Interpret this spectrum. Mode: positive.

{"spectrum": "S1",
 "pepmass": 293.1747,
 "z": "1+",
 "msms": [[81.070, 376, "C6H9+"], [93.070, 410, "C7H9+"], [95.050, 323, "C6H7O+"], [95.086, 366, "C7H11+"], [97.065, 239, "C6H9O+"], [99.044, 375, "C5H7O2+"], [101.060, 1000, "C5H9O2+"], [105.070, 305, "C8H9+"], [107.086, 572, "C8H11+"], [109.065, 438, "C7H9O+"], [109.101, 482, "C8H13+"], [119.086, 358, "C9H11+"], [121.065, 226, "C8H9O+"], [121.101, 274, "C9H13+"], [123.081, 348], [125.060, 338, "C7H9O2+"], [125.096, 402, "C8H13O+"], [127.075, 203, "C7H11O2+"], [127.112, 287, "C8H15O+"], [131.086, 209, "C10H11+"], [133.101, 327, "C10H13+"], [135.080, 286, "C9H11O+"], [137.096, 232, "C9H13O+"], [145.101, 302, "C11H13+"], [147.117, 297, "C11H15+"], [149.096, 379, "C10H13O+"], [151.112, 203, "C10H15O+"], [157.101, 202, "C12H13+"], [161.096, 213, "C11H13O+"], [163.111, 236, "C11H15O+"], [173.096, 236, "C12H13O+"], [191.107, 270, "C12H15O2+"], [209.117, 315, "C12H17O3+"], [257.153, 214, "C17H21O2+"], [275.169, 261], [293.178, 436, "C17H25O4+ precursor"]]}
Result: Ion formula C17H25O4+; adduct and structure open. (p = 0.99). RT = 3.2 min

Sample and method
Listed for the study as a whole: Homo sapiens, environmental samples
Instrument: Orbitrap (Q-Exactive)
Study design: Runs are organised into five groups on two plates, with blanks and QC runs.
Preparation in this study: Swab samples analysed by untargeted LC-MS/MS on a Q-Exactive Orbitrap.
Sample metadata: material: swab
Accession: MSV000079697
